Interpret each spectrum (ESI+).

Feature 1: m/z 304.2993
m/z: 304.2989; Int: 100 <C21H38N+ precursor> | m/z: 249.1108; Int: 1 | m/z: 213.2399; Int: 1 | m/z: 212.2367; Int: 12 <C14H30N+ (C7H8 lost)> | m/z: 91.0537; Int: 6 <C7H7+> | m/z: 58.0648; Int: 1 <C3H8N+>
Assignment: Benzododecinium, CCCCCCCCCCCC[N+](C)(C)Cc1ccccc1 or a close isomer (C21H38N, [M]+). (p = 0.97). Observed at 8.8 min.
Possible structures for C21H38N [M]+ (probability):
- 0.97 Benzododecinium, CCCCCCCCCCCC[N+](C)(C)Cc1ccccc1
- 0.03 none of these

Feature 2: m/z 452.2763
m/z: 416.2440; Int: 17 | m/z: 364.2072; Int: 5 | m/z: 343.8186; Int: 3 | m/z: 319.7898; Int: 3 | m/z: 311.2567; Int: 100 <C19H35O3+> | m/z: 280.2614; Int: 6 | m/z: 277.1391; Int: 9 | m/z: 222.1186; Int: 7 | m/z: 221.1151; Int: 8 | m/z: 219.2068; Int: 3 | m/z: 201.1256; Int: 3 | m/z: 175.1101; Int: 4 | m/z: 155.0097; Int: 6 <C3H8O5P+> | m/z: 135.1170; Int: 5 <C10H15+> | m/z: 134.8446; Int: 3 | m/z: 85.0279; Int: 5 <C4H5O2+> | m/z: 83.0481; Int: 3 | m/z: 53.8993; Int: 3
Assignment: Fragments are those of a lysophosphatidylethanolamine. Mass fits LPE 16:1, C21H42NO7P, as [M+H]+. Observed at 8.8 min.

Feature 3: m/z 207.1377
m/z: 207.1368; Int: 100 <C13H19O2+ precursor> | m/z: 192.0923; Int: 1 | m/z: 189.1271; Int: 1 <C13H17O+ (H2O lost)> | m/z: 189.0902; Int: 1 | m/z: 179.1423; Int: 1 <C12H19O+ (CO lost)> | m/z: 179.1060; Int: 5 <C11H15O2+ (C2H4 lost)> | m/z: 175.1111; Int: 1 <C12H15O+ (CH4O lost)> | m/z: 165.0905; Int: 2 <C10H13O2+ (C3H6 lost)> | m/z: 161.1318; Int: 1 <C12H17+ (CH2O2 lost)> | m/z: 161.0958; Int: 1 <C11H13O+ (C2H6O lost)> | m/z: 151.0747; Int: 2 <C9H11O2+ (C4H8 lost)> | m/z: 147.1161; Int: 2 <C11H15+ (C2H4O2 lost)> | m/z: 147.0800; Int: 2 <C10H11O+ (C3H8O lost)> | m/z: 133.1007; Int: 1 <C10H13+ (C3H6O2 lost)> | m/z: 127.0747; Int: 2 <C7H11O2+ (C6H8 lost)> | m/z: 119.0849; Int: 1 <C9H11+ (C4H8O2 lost)> | m/z: 119.0485; Int: 8 <C8H7O+ (C5H12O lost)> | m/z: 57.0695; Int: 1 <C4H9+>
Assignment: The ion is C13H19O2+. (p = 0.99). Observed at 8.8 min.

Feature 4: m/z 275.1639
m/z: 275.1625; Int: 100 <C17H23O3+ precursor> | m/z: 257.1896; Int: 3 | m/z: 257.1526; Int: 6 <C17H21O2+ (H2O lost)> | m/z: 247.1670; Int: 3 | m/z: 247.1277; Int: 4 | m/z: 243.1355; Int: 3 | m/z: 243.1006; Int: 3 | m/z: 233.1518; Int: 5 <C15H21O2+ (C2H2O lost)> | m/z: 233.1148; Int: 2 | m/z: 229.1580; Int: 3 <C16H21O+ (CH2O2 lost)> | m/z: 219.1003; Int: 8 <C13H15O3+ (C4H8 lost)> | m/z: 215.1417; Int: 5 <C15H19O+ (C2H4O2 lost)> | m/z: 215.1058; Int: 7 <C14H15O2+ (C3H8O lost)> | m/z: 201.1268; Int: 3 <C14H17O+ (C3H6O2 lost)> | m/z: 201.0901; Int: 9 <C13H13O2+ (C4H10O lost)> | m/z: 191.1058; Int: 2 <C12H15O2+ (C5H8O lost)> | m/z: 187.1113; Int: 4 <C13H15O+ (C4H8O2 lost)> | m/z: 173.0954; Int: 5 <C12H13O+>
Assignment: The ion is C17H23O3+. (p = 1.00). Observed at 8.9 min.

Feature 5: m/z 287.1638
m/z: 287.1630; Int: 100 <C18H23O3+ precursor> | m/z: 269.1884; Int: 1 | m/z: 269.1522; Int: 1 <C18H21O2+ (H2O lost)> | m/z: 259.1672; Int: 1 | m/z: 255.2139; Int: 1 | m/z: 255.1377; Int: 1 <C17H19O2+ (CH4O lost)> | m/z: 255.0983; Int: 1 | m/z: 245.1516; Int: 1 | m/z: 241.1581; Int: 1 <C17H21O+ (CH2O2 lost)> | m/z: 231.1001; Int: 1 <C14H15O3+ (C4H8 lost)> | m/z: 227.1422; Int: 2 <C16H19O+ (C2H4O2 lost)> | m/z: 227.1061; Int: 2 <C15H15O2+ (C3H8O lost)> | m/z: 213.1265; Int: 2 <C15H17O+ (C3H6O2 lost)> | m/z: 213.0903; Int: 1 <C14H13O2+ (C4H10O lost)> | m/z: 209.1319; Int: 1 <C16H17+ (C2H6O3 lost)> | m/z: 199.1472; Int: 1 <C15H19+ (C3H4O3 lost)> | m/z: 199.1105; Int: 1 <C14H15O+ (C4H8O2 lost)> | m/z: 185.1320; Int: 1 <C14H17+>
Assignment: The ion is C18H23O3+. (p = 0.97). Observed at 8.9 min.

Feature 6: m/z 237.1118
m/z: 237.1109; Int: 100 <C13H17O4+ precursor> | m/z: 219.1007; Int: 11 <C13H15O3+ (H2O lost)> | m/z: 209.1164; Int: 13 <C12H17O3+ (CO lost)> | m/z: 195.1010; Int: 2 | m/z: 191.1059; Int: 8 <C12H15O2+ (CH2O2 lost)> | m/z: 182.0521; Int: 2 | m/z: 181.0488; Int: 59 <C9H9O4+ (C4H8 lost)> | m/z: 177.0904; Int: 1 | m/z: 163.0384; Int: 4 <C9H7O3+ (C4H10O lost)> | m/z: 153.0540; Int: 12 <C8H9O3+ (C5H8O lost)> | m/z: 139.0384; Int: 4 <C7H7O3+ (C6H10O lost)> | m/z: 135.0435; Int: 2 | m/z: 129.0541; Int: 4 <C6H9O3+> | m/z: 125.0591; Int: 1 | m/z: 125.0227; Int: 4 <C6H5O3+> | m/z: 111.0798; Int: 6 <C7H11O+> | m/z: 111.0435; Int: 3 <C6H7O2+> | m/z: 57.0695; Int: 2
Assignment: The ion is C13H17O4+. (p = 0.99). Observed at 9.0 min.

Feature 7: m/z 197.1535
m/z: 197.1529; Int: 100 <C12H21O2+ precursor> | m/z: 179.1063; Int: 1 | m/z: 169.1002; Int: 1 | m/z: 141.0904; Int: 46 <C8H13O2+ (C4H8 lost)> | m/z: 127.0748; Int: 2 | m/z: 57.0695; Int: 3 <C4H9+>
Assignment: Ion C12H21O2+, likely [M+H]+ of C12H20O2; structure open. (p = 0.90). Observed at 9.1 min.

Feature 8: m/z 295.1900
m/z: 295.1893; Int: 100 <C17H27O4+ precursor> | m/z: 277.1787; Int: 6 <C17H25O3+ (H2O lost)> | m/z: 263.1633; Int: 1 | m/z: 259.1682; Int: 1 | m/z: 249.1846; Int: 1 | m/z: 239.1268; Int: 32 <C13H19O4+ (C4H8 lost)> | m/z: 235.1680; Int: 3 <C15H23O2+ (C2H4O2 lost)> | m/z: 221.1162; Int: 8 <C13H17O3+ (C4H10O lost)> | m/z: 211.1324; Int: 1 | m/z: 203.1060; Int: 2 | m/z: 193.1216; Int: 4 <C12H17O2+> | m/z: 179.1059; Int: 5 <C11H15O2+> | m/z: 175.1112; Int: 2 <C12H15O+> | m/z: 161.0953; Int: 1 <C11H13O+> | m/z: 151.1112; Int: 1 | m/z: 137.0592; Int: 1 | m/z: 133.1006; Int: 1 <C10H13+> | m/z: 57.0695; Int: 3 <C4H9+>
Assignment: Ion C17H27O4+, likely [M+H]+ of C17H26O4; structure open. (p = 0.84). Observed at 9.2 min.
Possible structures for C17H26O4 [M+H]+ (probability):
- 0.05 CC(C)COC(=O)C1C2CC3C1OC(=O)C3(C)C2C(C)C
- 0.04 CC(C)COC(=O)C1C2CC3C(C(=O)OC31C)C2C(C)C
- 0.04 CC(C)CC12CCC3C(C)CCC4CC(=O)OC(O1)C43O2
- 0.87 none of these

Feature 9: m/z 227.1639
m/z: 227.1637; Int: 81 <C13H23O3+ precursor> | m/z: 209.1650; Int: 14 | m/z: 209.1317; Int: 7 | m/z: 209.0960; Int: 7 | m/z: 199.1474; Int: 8 | m/z: 199.1113; Int: 14 | m/z: 195.1371; Int: 100 <C12H19O2+ (CH4O lost)> | m/z: 185.1323; Int: 9 | m/z: 185.0958; Int: 6 | m/z: 171.1011; Int: 22 <C9H15O3+ (C4H8 lost)> | m/z: 171.0803; Int: 6 | m/z: 167.1424; Int: 9 <C11H19O+ (C2H4O2 lost)> | m/z: 151.1478; Int: 9 <C11H19+ (C2H4O3 lost)> | m/z: 149.1315; Int: 10 <C11H17+ (C2H6O3 lost)> | m/z: 139.0746; Int: 20 <C8H11O2+ (C5H12O lost)> | m/z: 109.1010; Int: 7 <C8H13+> | m/z: 100.1116; Int: 10 | m/z: 57.0700; Int: 6 <C4H9+>
Assignment: Ion C13H23O3+, likely [M+H]+ of C13H22O3; structure open. (p = 0.95). Observed at 9.3 min.

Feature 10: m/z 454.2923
m/z: 422.1990; Int: 1 | m/z: 313.2726; Int: 100 <C19H37O3+> | m/z: 282.2778; Int: 7 <C18H36NO+> | m/z: 257.2450; Int: 2 | m/z: 239.2356; Int: 2 | m/z: 216.0621; Int: 2 | m/z: 198.0517; Int: 1 | m/z: 155.0101; Int: 4 | m/z: 109.1004; Int: 2 | m/z: 104.1064; Int: 1 | m/z: 95.0849; Int: 1 | m/z: 85.1003; Int: 1 | m/z: 83.0846; Int: 1 | m/z: 71.0850; Int: 1 | m/z: 62.0597; Int: 6 <C2H8NO+>
Assignment: LPE 16:0, C21H44NO7P, [M+H]+; lysophosphatidylethanolamine by its class-specific fragments. Observed at 9.3 min.

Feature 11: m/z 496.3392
m/z: 496.3424; Int: 8 <C24H51NO7P+ precursor> | m/z: 479.3304; Int: 11 | m/z: 478.3271; Int: 4 <C24H49NO6P+ (H2O lost)> | m/z: 420.2589; Int: 2 | m/z: 314.2756; Int: 1 | m/z: 313.2717; Int: 2 | m/z: 258.1095; Int: 2 | m/z: 185.0763; Int: 10 | m/z: 184.0727; Int: 100 <C5H15NO4P+> | m/z: 163.0148; Int: 1 | m/z: 105.1097; Int: 3 | m/z: 104.1064; Int: 36 <C5H14NO+> | m/z: 86.0959; Int: 6 <C5H12N+>
Assignment: [M+H]+ of LPC 16:0, C24H50NO7P (rule-based lipid annotation). Observed at 9.3 min.

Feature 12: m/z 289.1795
m/z: 289.1809; Int: 100 <C18H25O3+ precursor> | m/z: 279.0223; Int: 13 | m/z: 271.2046; Int: 22 | m/z: 271.1691; Int: 12 <C18H23O2+ (H2O lost)> | m/z: 261.1850; Int: 6 | m/z: 257.1530; Int: 51 <C17H21O2+ (CH4O lost)> | m/z: 257.1166; Int: 9 | m/z: 233.1159; Int: 8 <C14H17O3+ (C4H8 lost)> | m/z: 229.1578; Int: 39 <C16H21O+ (C2H4O2 lost)> | m/z: 229.1224; Int: 12 <C15H17O2+ (C3H8O lost)> | m/z: 215.1425; Int: 20 <C15H19O+ (C3H6O2 lost)> | m/z: 215.1059; Int: 10 <C14H15O2+ (C4H10O lost)> | m/z: 201.1270; Int: 6 <C14H17O+ (C4H8O2 lost)> | m/z: 201.0901; Int: 7 <C13H13O2+ (C5H12O lost)> | m/z: 187.1474; Int: 8 <C14H19+> | m/z: 187.1115; Int: 7 <C13H15O+> | m/z: 173.0957; Int: 7 <C12H13O+> | m/z: 159.1164; Int: 5 <C12H15+>
Assignment: The ion is C18H25O3+. (p = 0.98). Observed at 9.4 min.

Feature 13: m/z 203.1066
m/z: 203.1066; Int: 100 <C13H15O2+ precursor> | m/z: 185.1320; Int: 12 | m/z: 175.1113; Int: 6 <C12H15O+ (CO lost)> | m/z: 170.1084; Int: 1 | m/z: 162.0990; Int: 1 | m/z: 161.1313; Int: 1 | m/z: 161.0956; Int: 28 <C11H13O+ (C2H2O lost)> | m/z: 157.1008; Int: 1 <C12H13+ (CH2O2 lost)>
Assignment: The ion is C13H15O2+. (p = 1.00). Observed at 9.4 min.

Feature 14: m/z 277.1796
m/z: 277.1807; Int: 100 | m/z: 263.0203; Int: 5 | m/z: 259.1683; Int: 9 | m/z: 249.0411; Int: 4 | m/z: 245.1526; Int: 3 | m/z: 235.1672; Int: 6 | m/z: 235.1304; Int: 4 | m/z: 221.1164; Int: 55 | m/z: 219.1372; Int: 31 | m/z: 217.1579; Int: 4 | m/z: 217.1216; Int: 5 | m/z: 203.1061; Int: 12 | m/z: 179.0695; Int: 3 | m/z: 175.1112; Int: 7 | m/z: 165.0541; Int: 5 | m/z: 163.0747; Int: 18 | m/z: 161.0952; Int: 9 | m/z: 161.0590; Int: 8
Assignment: No annotation. Observed at 9.4 min.

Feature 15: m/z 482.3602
m/z: 482.3582; Int: 15 <C24H53NO6P+ precursor> | m/z: 451.2080; Int: 2 | m/z: 185.0755; Int: 2 | m/z: 184.0727; Int: 27 <C5H15NO4P+> | m/z: 124.9993; Int: 3 <C2H6O4P+> | m/z: 105.1098; Int: 8 | m/z: 104.1064; Int: 100 <C5H14NO+> | m/z: 86.0959; Int: 4 <C5H12N+>
Assignment: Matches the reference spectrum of LPC O-16:0: C24H52NO6P, ion [M+H]+. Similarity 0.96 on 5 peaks. Observed at 9.5 min.

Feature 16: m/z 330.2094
m/z: 330.2095; Int: 3 <C17H32NO3S+ precursor> | m/z: 270.1875; Int: 29 <C15H28NOS+ (C2H4O2 lost)> | m/z: 246.1512; Int: 28 <C12H24NO2S+ (C5H8O lost)> | m/z: 229.1247; Int: 77 <C12H21O2S+> | m/z: 215.1093; Int: 6 <C11H19O2S+> | m/z: 197.0986; Int: 3 | m/z: 195.1369; Int: 2 | m/z: 186.1304; Int: 20 <C10H20NS+> | m/z: 170.0853; Int: 1 | m/z: 169.1038; Int: 100 <C10H17S+> | m/z: 157.1039; Int: 3 | m/z: 142.0856; Int: 2 | m/z: 135.1163; Int: 5 <C10H15+> | m/z: 127.0570; Int: 3 | m/z: 102.0907; Int: 6 <C5H12NO+> | m/z: 90.0543; Int: 4 <C3H8NO2+> | m/z: 85.0642; Int: 2 | m/z: 57.0694; Int: 5 <C4H9+>
Assignment: Ion C17H32NO3S+, likely [M+H]+ of C17H31NO3S; structure open. (p = 0.92). Observed at 9.6 min.

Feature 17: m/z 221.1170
m/z: 221.1165; Int: 100 <C13H17O3+ precursor> | m/z: 203.1062; Int: 1 <C13H15O2+ (H2O lost)> | m/z: 194.1253; Int: 1 | m/z: 193.1218; Int: 17 <C12H17O2+ (CO lost)> | m/z: 179.1062; Int: 4 <C11H15O2+ (C2H2O lost)> | m/z: 175.1113; Int: 2 <C12H15O+ (CH2O2 lost)> | m/z: 166.0575; Int: 1 | m/z: 165.1267; Int: 1 <C11H17O+ (C2O2 lost)> | m/z: 165.0542; Int: 19 <C9H9O3+ (C4H8 lost)> | m/z: 163.0748; Int: 1 | m/z: 151.1114; Int: 3 <C10H15O+ (C3H2O2 lost)> | m/z: 147.1167; Int: 1 | m/z: 137.0593; Int: 7 <C8H9O2+ (C5H8O lost)> | m/z: 133.1008; Int: 1 <C10H13+ (C3H4O3 lost)> | m/z: 125.0593; Int: 1 <C7H9O2+ (C6H8O lost)> | m/z: 57.0696; Int: 1 <C4H9+>
Assignment: The ion is C13H17O3+. (p = 1.00). Observed at 9.7 min.

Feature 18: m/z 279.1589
m/z: 261.2212; Int: 3 | m/z: 251.1424; Int: 4 | m/z: 251.1065; Int: 4 | m/z: 247.1679; Int: 6 | m/z: 247.1326; Int: 9 <C15H19O3+ (CH4O lost)> | m/z: 223.1322; Int: 42 <C13H19O3+ (C3H4O lost)> | m/z: 205.1570; Int: 2 | m/z: 205.1207; Int: 3 | m/z: 191.1061; Int: 11 <C12H15O2+ (C4H8O2 lost)> | m/z: 167.0334; Int: 5 <C8H7O4+> | m/z: 163.1115; Int: 3 | m/z: 155.1061; Int: 5 <C9H15O2+> | m/z: 149.0956; Int: 16 <C10H13O+> | m/z: 149.0229; Int: 100 <C8H5O3+> | m/z: 123.0798; Int: 6 <C8H11O+> | m/z: 109.1004; Int: 3 | m/z: 95.0848; Int: 4 <C7H11+> | m/z: 57.0695; Int: 6 <C4H9+>
Assignment: Ion C16H23O4+, likely [M+H]+ of C16H22O4; structure open. (p = 1.00). Observed at 9.7 min.
Possible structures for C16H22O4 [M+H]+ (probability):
- 0.30 Dibutyl phthalate, CCCCOC(=O)c1ccccc1C(=O)OCCCC
- 0.10 Diisobutyl phthalate, CC(C)COC(=O)c1ccccc1C(=O)OCC(C)C
- 0.09 MEHP, CCCCC(CC)COC(=O)c1ccccc1C(=O)O
- 0.04 Octyl hydrogen phthalate, CCCCCCCCOC(=O)c1ccccc1C(=O)O
- 0.03 Di-tert-butyl phthalate, CC(C)(C)OC(=O)c1ccccc1C(=O)OC(C)(C)C
- 0.44 none of these

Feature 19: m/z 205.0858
m/z: 205.0845; Int: 100 <C12H13O3+ precursor> | m/z: 187.1480; Int: 7 | m/z: 187.1109; Int: 11 | m/z: 177.1269; Int: 8 | m/z: 177.0907; Int: 12 <C11H13O2+ (CO lost)> | m/z: 173.0948; Int: 5 | m/z: 163.1117; Int: 11 | m/z: 163.0750; Int: 9 <C10H11O2+ (C2H2O lost)> | m/z: 159.1164; Int: 13 | m/z: 159.0800; Int: 7 <C11H11O+ (CH2O2 lost)> | m/z: 149.1316; Int: 7 | m/z: 149.0954; Int: 10 <C10H13O+ (C2O2 lost)> | m/z: 145.1007; Int: 22 | m/z: 135.1155; Int: 5 | m/z: 135.0804; Int: 8 <C9H11O+ (C3H2O2 lost)> | m/z: 131.0852; Int: 8 <C10H11+ (C2H2O3 lost)> | m/z: 121.1005; Int: 7 <C9H13+ (C3O3 lost)> | m/z: 107.0845; Int: 5 <C8H11+ (C4H2O3 lost)>
Assignment: The ion is C12H13O3+. (p = 0.99). Observed at 9.7 min.

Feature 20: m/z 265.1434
m/z: 265.1409; Int: 100 <C15H21O4+ precursor> | m/z: 247.1636; Int: 1 | m/z: 247.1473; Int: 1 | m/z: 237.1281; Int: 1 | m/z: 233.1163; Int: 6 <C14H17O3+ (CH4O lost)> | m/z: 233.0818; Int: 1 | m/z: 223.1104; Int: 1 | m/z: 209.1163; Int: 5 <C12H17O3+ (C3H4O lost)> | m/z: 205.1568; Int: 1 | m/z: 205.1217; Int: 3 <C13H17O2+ (C2H4O2 lost)> | m/z: 191.1057; Int: 2 <C12H15O2+ (C3H6O2 lost)> | m/z: 173.0954; Int: 1 <C12H13O+ (C3H8O3 lost)> | m/z: 163.1109; Int: 1 <C11H15O+> | m/z: 149.0953; Int: 1 <C10H13O+> | m/z: 145.1003; Int: 1 <C11H13+> | m/z: 141.0113; Int: 1 | m/z: 123.0796; Int: 1 <C8H11O+> | m/z: 95.0849; Int: 1 <C7H11+>
Assignment: The ion is C15H21O4+. (p = 1.00). Observed at 9.8 min.

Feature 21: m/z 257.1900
m/z: 257.1890; Int: 100 <C18H25O+ precursor> | m/z: 239.1784; Int: 4 <C18H23+ (H2O lost)> | m/z: 229.1944; Int: 6 <C17H25+ (CO lost)> | m/z: 215.1787; Int: 9 <C16H23+ (C2H2O lost)> | m/z: 215.1424; Int: 2 <C15H19O+ (C3H6 lost)> | m/z: 201.1268; Int: 4 <C14H17O+ (C4H8 lost)> | m/z: 201.0903; Int: 2 | m/z: 187.1474; Int: 4 <C14H19+ (C4H6O lost)> | m/z: 187.1114; Int: 2 <C13H15O+ (C5H10 lost)> | m/z: 173.1319; Int: 14 <C13H17+ (C5H8O lost)> | m/z: 173.0955; Int: 4 <C12H13O+ (C6H12 lost)> | m/z: 171.1163; Int: 4 <C13H15+ (C5H10O lost)> | m/z: 161.1319; Int: 4 <C12H17+ (C6H8O lost)> | m/z: 159.1163; Int: 2 <C12H15+ (C6H10O lost)> | m/z: 135.1163; Int: 11 <C10H15+> | m/z: 133.1006; Int: 2 <C10H13+> | m/z: 131.0850; Int: 2 <C10H11+> | m/z: 123.0799; Int: 6 <C8H11O+>
Assignment: The ion is C18H25O+. (p = 1.00). Observed at 9.9 min.

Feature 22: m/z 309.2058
m/z: 309.2054; Int: 39 <C18H29O4+ precursor> | m/z: 291.1947; Int: 34 <C18H27O3+ (H2O lost)> | m/z: 277.2155; Int: 43 | m/z: 277.1826; Int: 12 | m/z: 253.1429; Int: 100 <C14H21O4+ (C4H8 lost)> | m/z: 249.1842; Int: 13 <C16H25O2+ (C2H4O2 lost)> | m/z: 235.1670; Int: 8 | m/z: 235.1322; Int: 25 <C14H19O3+ (C4H10O lost)> | m/z: 221.1167; Int: 66 <C13H17O3+ (C5H12O lost)> | m/z: 203.1062; Int: 8 | m/z: 193.1219; Int: 20 <C12H17O2+> | m/z: 179.1062; Int: 13 <C11H15O2+> | m/z: 175.1112; Int: 9 <C12H15O+> | m/z: 161.0956; Int: 10 <C11H13O+> | m/z: 133.1006; Int: 6 <C10H13+> | m/z: 115.0385; Int: 20 <C5H7O3+> | m/z: 85.0280; Int: 9 <C4H5O2+> | m/z: 57.0696; Int: 11 <C4H9+>
Assignment: The ion is C18H29O4+. (p = 0.98). Observed at 9.9 min.

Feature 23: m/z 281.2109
m/z: 281.2115; Int: 100 <C17H29O3+ precursor> | m/z: 263.1989; Int: 9 <C17H27O2+ (H2O lost)> | m/z: 249.1838; Int: 18 <C16H25O2+ (CH4O lost)> | m/z: 249.1474; Int: 9 | m/z: 239.1453; Int: 11 | m/z: 225.1475; Int: 26 <C13H21O3+ (C4H8 lost)> | m/z: 221.1896; Int: 8 <C15H25O+ (C2H4O2 lost)> | m/z: 221.1152; Int: 9 | m/z: 207.1732; Int: 17 <C14H23O+ (C3H6O2 lost)> | m/z: 207.1371; Int: 10 <C13H19O2+ (C4H10O lost)> | m/z: 193.1219; Int: 16 <C12H17O2+ (C5H12O lost)> | m/z: 183.1017; Int: 11 <C10H15O3+ (C7H14 lost)> | m/z: 179.1063; Int: 9 <C11H15O2+> | m/z: 165.1268; Int: 10 <C11H17O+> | m/z: 151.1112; Int: 17 <C10H15O+> | m/z: 129.0903; Int: 20 <C7H13O2+> | m/z: 115.0385; Int: 26 <C5H7O3+> | m/z: 57.0696; Int: 9 <C4H9+>
Assignment: The ion is C17H29O3+. (p = 0.98). Observed at 9.9 min.

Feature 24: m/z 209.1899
m/z: 209.1894; Int: 100 <C14H25O+ precursor> | m/z: 191.1062; Int: 1 | m/z: 181.1219; Int: 1 | m/z: 153.1271; Int: 2 <C10H17O+ (C4H8 lost)> | m/z: 153.0544; Int: 2 | m/z: 135.1165; Int: 1 <C10H15+ (C4H10O lost)> | m/z: 125.0956; Int: 1 <C8H13O+ (C6H12 lost)> | m/z: 121.1008; Int: 1 <C9H13+ (C5H12O lost)> | m/z: 113.0956; Int: 1 <C7H13O+ (C7H12 lost)> | m/z: 111.0800; Int: 3 <C7H11O+ (C7H14 lost)> | m/z: 109.1008; Int: 1 <C8H13+> | m/z: 107.0852; Int: 1 <C8H11+> | m/z: 97.0644; Int: 2 <C6H9O+> | m/z: 95.0851; Int: 2 <C7H11+> | m/z: 93.0695; Int: 1 <C7H9+> | m/z: 85.1008; Int: 1 <C6H13+> | m/z: 81.0695; Int: 1 <C6H9+> | m/z: 69.0332; Int: 2 <C4H5O+>
Assignment: Ion C14H25O+, likely [M+H]+ of C14H24O; structure open. (p = 0.94). Observed at 9.9 min.

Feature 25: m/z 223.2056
m/z: 223.2050; Int: 100 <C15H27O+ precursor> | m/z: 217.0643; Int: 2 | m/z: 205.1945; Int: 3 <C15H25+ (H2O lost)> | m/z: 181.1581; Int: 1 <C12H21O+ (C3H6 lost)> | m/z: 167.1426; Int: 3 <C11H19O+ (C4H8 lost)> | m/z: 153.1269; Int: 6 <C10H17O+ (C5H10 lost)> | m/z: 151.1479; Int: 2 <C11H19+ (C4H8O lost)> | m/z: 149.1321; Int: 2 <C11H17+ (C4H10O lost)> | m/z: 139.1113; Int: 11 <C9H15O+ (C6H12 lost)> | m/z: 125.0957; Int: 4 <C8H13O+ (C7H14 lost)> | m/z: 111.0801; Int: 3 <C7H11O+> | m/z: 109.1008; Int: 1 <C8H13+> | m/z: 96.0677; Int: 2 | m/z: 95.0851; Int: 2 <C7H11+> | m/z: 83.0850; Int: 1 <C6H11+> | m/z: 81.0694; Int: 2 <C6H9+> | m/z: 69.0695; Int: 2 <C5H9+> | m/z: 69.0331; Int: 2 <C4H5O+>
Assignment: Ion C15H27O+, likely [M+H]+ of C15H26O; structure open. (p = 0.99). Observed at 10.0 min.

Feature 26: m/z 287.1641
m/z: 287.1636; Int: 100 <C18H23O3+ precursor> | m/z: 269.1907; Int: 1 | m/z: 269.1536; Int: 1 <C18H21O2+ (H2O lost)> | m/z: 255.1728; Int: 1 | m/z: 227.1420; Int: 1 <C16H19O+ (C2H4O2 lost)> | m/z: 215.1419; Int: 1 <C15H19O+ (C3H4O2 lost)> | m/z: 213.1264; Int: 1 <C15H17O+ (C3H6O2 lost)>
Assignment: Ion C18H23O3+, likely [M+H]+ of C18H22O3; structure open. (p = 0.82). Observed at 10.0 min.
Possible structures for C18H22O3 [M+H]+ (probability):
- 0.26 CC12CCC3=C4CCC(=O)C=C4CCC3C1C(O)CC2=O
- 0.20 CC12CCC3=C4CCC(=O)C=C4CCC3C1CCC(=O)O2
- 0.16 CC12CC(=O)C3C4CCC(=O)C=C4CCC3C1CCC2=O
- 0.38 none of these

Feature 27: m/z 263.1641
m/z: 263.1631; Int: 57 <C16H23O3+ precursor> | m/z: 235.1685; Int: 3 | m/z: 221.1535; Int: 1 | m/z: 207.1367; Int: 4 | m/z: 207.1009; Int: 100 <C12H15O3+ (C4H8 lost)> | m/z: 179.1063; Int: 1 | m/z: 165.0904; Int: 2 | m/z: 57.0695; Int: 2
Assignment: The ion is C16H23O3+. (p = 0.99). Observed at 10.0 min.

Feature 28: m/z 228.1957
m/z: 228.1951; Int: 41 <C13H26NO2+ precursor> | m/z: 211.1685; Int: 18 <C13H23O2+ (NH3 lost)> | m/z: 210.1845; Int: 53 <C13H24NO+ (H2O lost)> | m/z: 193.1581; Int: 51 <C13H21O+ (H2O + NH3 lost)> | m/z: 175.1475; Int: 100 <C13H19+ (2 H2O + NH3 lost)> | m/z: 151.1476; Int: 16 <C11H19+ (C2H7NO2 lost)> | m/z: 149.1319; Int: 9 <C11H17+ (C2H9NO2 lost)> | m/z: 147.1163; Int: 11 <C11H15+ (C2H11NO2 lost)> | m/z: 137.0954; Int: 12 | m/z: 133.1006; Int: 18 <C10H13+ (C3H13NO2 lost)> | m/z: 123.1163; Int: 9 <C9H15+> | m/z: 119.0850; Int: 12 <C9H11+> | m/z: 111.0799; Int: 11 <C7H11O+> | m/z: 109.1006; Int: 52 <C8H13+> | m/z: 97.1006; Int: 23 <C7H13+> | m/z: 95.0850; Int: 56 <C7H11+> | m/z: 83.0850; Int: 23 <C6H11+> | m/z: 81.0694; Int: 19 <C6H9+>
Assignment: The ion is C13H26NO2+. (p = 1.00). Observed at 10.8 min.

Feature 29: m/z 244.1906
m/z: 209.1531; Int: 7 <C13H21O2+ (H2O + NH3 lost)> | m/z: 198.1844; Int: 12 <C12H24NO+ (CH2O2 lost)> | m/z: 181.1580; Int: 91 <C12H21O+ (CH5NO2 lost)> | m/z: 163.1475; Int: 100 <C12H19+ (CH7NO3 lost)> | m/z: 135.1164; Int: 4 <C10H15+> | m/z: 125.0956; Int: 7 <C8H13O+> | m/z: 123.1162; Int: 6 <C9H15+> | m/z: 121.1007; Int: 18 <C9H13+> | m/z: 111.1165; Int: 7 <C8H15+> | m/z: 111.0798; Int: 8 <C7H11O+> | m/z: 107.0850; Int: 11 <C8H11+> | m/z: 97.1006; Int: 33 <C7H13+> | m/z: 97.0642; Int: 5 <C6H9O+> | m/z: 95.0848; Int: 10 <C7H11+> | m/z: 93.0692; Int: 5 <C7H9+> | m/z: 83.0850; Int: 25 <C6H11+> | m/z: 81.0693; Int: 19 <C6H9+> | m/z: 69.0693; Int: 7 <C5H9+>
Assignment: The ion is C13H26NO3+. (p = 1.00). Observed at 10.8 min.

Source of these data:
Source given for the study: environmental samples
Acquired on: LTQ Orbitrap Elite
Material: seawater or river water
Extract: PPL solid-phase extraction
Setting: pier ocean water
Latitude and longitude as deposited: 32.87 N, 117.26 W
Method: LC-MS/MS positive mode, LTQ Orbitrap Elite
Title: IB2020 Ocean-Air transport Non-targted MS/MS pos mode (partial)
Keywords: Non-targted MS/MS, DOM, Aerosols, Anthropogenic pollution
